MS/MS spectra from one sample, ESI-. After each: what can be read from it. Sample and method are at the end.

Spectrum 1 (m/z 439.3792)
    87.044	8 [C4H7O2-]
    351.326	17 [C23H43O2- loss of C4H8O2]
    365.342	94 [C24H45O2- loss of C3H6O2]
    369.337	22 [C23H45O3- loss of C4H6O]
    379.358	12 [C25H47O2- loss of C2H4O2]
    383.353	100 [C24H47O3- loss of C3H4O]
    397.369	33 [C25H49O3- loss of C2H2O]
    439.380	20 [C27H51O4- precursor]
Composition C27H51O4-; not identified further. Likely class: Fatty Acyls. Confidence 1.00. RT 9.6 min. CE 25.

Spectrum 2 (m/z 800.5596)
    140.010	3
    229.196	7 [C17H25-]
    255.235	2
    277.217	5 [C18H29O2-]
    279.233	11 [C18H31O2-]
    283.242	37 [C21H31-]
    301.227	6
    327.233	100 [C22H31O2-]
    472.320	11 [C25H47NO5P-]
    490.331	30
    740.526	9
    800.561	53 [C47H79NO7P- precursor]
Ion C47H79NO7P-, likely [M-H]- of C47H80NO7P; structure open. Likely class: Glycerophospholipids. Confidence 0.96. RT 10.4 min. CE 25.

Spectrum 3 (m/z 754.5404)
    140.011	4
    269.248	33 [C17H33O2-]
    279.233	16 [C18H31O2-]
    295.265	6
    301.210	3
    305.248	100 [C20H33O2-]
    466.293	5 [C22H45NO7P-]
    754.540	35 [C42H77NO8P- precursor]
phosphatidylethanolamine; PE 17:0_20:3; C42H78NO8P; [M-H]-. RT 10.0 min. CE 25.

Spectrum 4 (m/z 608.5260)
    235.206	4
    237.222	2
    261.222	4
    263.237	3
    265.254	2
    282.279	3
    283.264	2
    306.280	6 [C20H36NO-]
    308.295	11 [C20H38NO-]
    530.491	3
    532.511	6 [C35H66NO2- loss of C2H4O3]
    562.521	100 [C36H68NO3- loss of CH2O2]
Composition C37H70NO5-; not identified further. Confidence 1.00. RT 10.0 min. CE 25.

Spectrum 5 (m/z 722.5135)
    259.243	6 [C19H31-]
    303.233	100 [C20H31O2-]
    418.273	5 [C21H41NO5P-]
    436.284	16 [C21H43NO6P-]
    722.513	28 [C41H73NO7P- precursor]
Composition C41H73NO7P-; not identified further. Likely class: Glycerophospholipids. Confidence 1.00. RT 9.6 min. CE 25.

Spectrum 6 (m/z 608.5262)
    281.250	8
    282.253	16
    301.219	20
    304.263	7
    562.521	100 [C36H68NO3- loss of CH2O2]
Composition C37H70NO5-; not identified further. Likely class: Sphingolipids. Confidence 0.96. RT 9.5 min. CE 25.

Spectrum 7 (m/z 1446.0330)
    168.062	3
    259.243	6 [C19H31-]
    301.200	6
    301.244	7
    303.233	100 [C20H31O2-]
    418.273	3
    436.285	17 [C28H38NO3-]
    722.512	69
    724.704	2
    1139.924	2
Composition C82H147N2O14P2-; not identified further. Likely class: Glycerophospholipids. Another ion of the same compound would help confirm this. Confidence 0.92. RT 9.6 min. CE 25.

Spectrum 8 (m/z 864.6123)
    177.023	2
    255.232	3
    285.259	7 [C21H33-]
    301.213	4
    327.236	5
    329.202	2
    329.249	100 [C22H33O2-]
    329.294	4
    474.337	4 [C32H44NO2-]
    488.551	2
    492.346	15 [C25H51NO6P-]
    518.206	2
    605.096	2
    804.417	4
    804.590	76 [C47H83NO7P- loss of C2H4O2]
    864.610	3 [C49H87NO9P- precursor]
Ion C49H87NO9P-, likely [M+HCOO]- of C48H86NO7P; structure open. Likely class: Glycerophospholipids. Confidence 0.96. RT 9.4 min. CE 25.

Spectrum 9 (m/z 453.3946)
    87.044	43
    301.216	4
    365.342	70 [C24H45O2- loss of C4H8O2]
    379.358	10 [C25H47O2- loss of C3H6O2]
    383.353	100 [C24H47O3- loss of C4H6O]
    393.375	13
    397.369	11 [C25H49O3- loss of C3H4O]
    411.385	36 [C26H51O3- loss of C2H2O]
    453.396	17 [C28H53O4- precursor]
Composition C28H53O4-; not identified further. Likely class: Fatty Acyls. Confidence 1.00. RT 10.2 min. CE 25.

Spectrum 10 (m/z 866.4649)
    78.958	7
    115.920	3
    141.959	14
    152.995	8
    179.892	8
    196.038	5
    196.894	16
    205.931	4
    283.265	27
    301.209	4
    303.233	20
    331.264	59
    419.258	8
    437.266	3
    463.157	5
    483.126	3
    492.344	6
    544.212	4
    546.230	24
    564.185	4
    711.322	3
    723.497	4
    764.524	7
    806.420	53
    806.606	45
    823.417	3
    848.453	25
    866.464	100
Not annotated. RT 10.2 min. CE 25.

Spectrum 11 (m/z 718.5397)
    168.042	2
    255.233	100 [C16H31O2-]
    480.310	4 [C23H47NO7P-]
    718.539	19 [C39H77NO8P- precursor]
Composition C39H77NO8P-; not identified further. Confidence 1.00. RT 9.6 min. CE 25.

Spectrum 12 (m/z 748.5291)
    259.243	7 [C19H31-]
    303.233	100 [C20H31O2-]
    329.248	23 [C22H33O2-]
    436.282	3
    444.289	5 [C23H43NO5P-]
    462.299	17 [C23H45NO6P-]
    748.529	35 [C43H75NO7P- precursor]
Composition C43H75NO7P-; not identified further. Likely class: Glycerophospholipids. Confidence 1.00. RT 9.6 min. CE 25.

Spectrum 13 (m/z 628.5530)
    267.233	10 [C17H31O2-]
    282.281	2
    283.265	8 [C18H35O2-]
    324.292	2
    326.307	15 [C20H40NO2-]
    338.306	14 [C21H40NO2-]
    546.526	4 [C36H68NO2- loss of CH6O4]
    582.548	100 [C36H72NO4- loss of CH2O2]
Composition C37H74NO6-; not identified further. Likely class: Sphingolipids. Confidence 1.00. RT 10.4 min. CE 25.

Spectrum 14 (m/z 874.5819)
    152.995	6 [C3H6O5P-]
    279.233	100 [C18H31O2-]
    283.264	38 [C18H35O2-]
    301.239	2
    415.227	3
    419.257	6 [C21H40O6P-]
    462.298	4
    480.310	6
    742.540	54 [C41H77NO8P-]
    784.551	4
    814.559	3
    874.584	68 [C46H85NO12P- precursor]
Composition C46H85NO12P-; not identified further. Confidence 0.94. RT 10.1 min. CE 25.

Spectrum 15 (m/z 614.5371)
    84.044	6
    100.039	2
    239.238	3
    294.280	3
    301.232	2
    310.276	5 [C19H36NO2-]
    342.301	100 [C20H40NO3-]
    356.317	19 [C21H42NO3-]
    568.532	15 [C35H70NO4- loss of CH2O2]
Composition C36H72NO6-; not identified further. Confidence 1.00. RT 9.5 min. CE 25.

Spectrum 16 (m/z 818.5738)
    140.011	5 [C2H7NO4P-]
    168.042	2
    196.037	2
    255.232	12 [C16H31O2-]
    267.233	10 [C17H31O2-]
    269.248	18 [C17H33O2-]
    281.248	58 [C18H33O2-]
    282.252	6
    283.264	60 [C18H35O2-]
    295.264	19 [C19H35O2-]
    303.233	12 [C20H31O2-]
    309.279	3
    311.274	12 [C23H35-]
    327.234	6 [C22H31O2-]
    329.248	3
    331.264	15 [C22H35O2-]
    355.264	100 [C24H35O2-]
    462.300	3
    464.310	2
    480.309	13 [C23H47NO7P-]
    494.328	3
    750.545	14 [C43H77NO7P- loss of C4H4O]
    758.574	62
    818.571	48 [C47H81NO8P- precursor]
[M-H]- of PE 18:0_24:6, C47H82NO8P (rule-based lipid annotation). RT 10.5 min. CE 25.

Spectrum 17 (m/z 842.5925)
    86.951	3
    168.042	3
    269.249	33 [C17H33O2-]
    279.232	15 [C18H31O2-]
    295.264	6 [C19H35O2-]
    301.230	3
    303.233	15 [C20H31O2-]
    305.248	100 [C20H33O2-]
    329.248	2
    359.295	5 [C24H39O2-]
    494.326	7 [C24H49NO7P-]
    782.571	69 [C44H81NO8P- loss of C2H4O2]
Level 3: PC 17:0_20:3 | C45H84NO8P | [M+HCOO]-. RT 9.7 min. CE 25.

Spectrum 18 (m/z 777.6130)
    78.958	3
    168.042	10 [C4H11NO4P-]
    717.592	100 [C40H82N2O6P- loss of C2H4O2]
[M+HCOO]- of SM 36:0;O2, C41H85N2O6P. Confidence 0.96. RT 10.1 min. CE 25.

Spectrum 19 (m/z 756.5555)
    168.043	3
    269.249	35 [C17H33O2-]
    279.233	100 [C18H31O2-]
    494.325	5 [C24H49NO7P-]
    756.555	27 [C42H79NO8P- precursor]
Composition C42H79NO8P-; not identified further. Likely class: Glycerophospholipids. Confidence 0.99. RT 9.4 min. CE 25.

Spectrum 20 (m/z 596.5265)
    223.207	2
    263.239	2
    268.264	2
    282.281	2
    294.280	8 [C19H36NO-]
    301.208	3
    301.245	3
    308.298	5
    310.272	2
    502.501	2
    518.496	3
    520.515	7
    550.521	100 [C35H68NO3- loss of CH2O2]
Composition C36H70NO5-; not identified further. Likely class: Sphingolipids. Confidence 1.00. RT 10.5 min. CE 25.

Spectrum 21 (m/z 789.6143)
    78.958	3
    81.065	3
    168.042	9 [C4H11NO4P-]
    281.249	5 [C18H33O2-]
    282.252	3
    702.520	2
    729.592	100 [C41H82N2O6P- loss of C2H4O2]
Level 3: SM 37:1;O2 | C42H85N2O6P | [M+HCOO]-. RT 10.3 min. CE 25.

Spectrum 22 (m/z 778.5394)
    168.042	5 [C4H11NO4P-]
    255.233	100 [C16H31O2-]
    269.249	19 [C17H33O2-]
    283.264	3
    285.258	7 [C21H33-]
    301.215	7
    315.233	3
    329.249	37 [C22H33O2-]
    466.291	5
    480.309	6 [C23H47NO7P-]
    718.556	46
    778.542	19 [C44H77NO8P- precursor]
[M-H]- of PE 17:0_22:5, C44H78NO8P (rule-based lipid annotation). RT 10.0 min. CE 25.

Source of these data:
Instrument: Thermo Q Exactive Plus Orbitrap
Preparation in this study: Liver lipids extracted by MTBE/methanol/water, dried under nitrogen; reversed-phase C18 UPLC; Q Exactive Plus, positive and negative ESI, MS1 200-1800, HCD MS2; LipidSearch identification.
This injection: run type: pooled QC; method: negative mode, reversed phase C18; chromatography: Reversed phase; ACQUITY UPLC CSH C18 (100 x 2.1mm,1.7um); material: Liver
Title: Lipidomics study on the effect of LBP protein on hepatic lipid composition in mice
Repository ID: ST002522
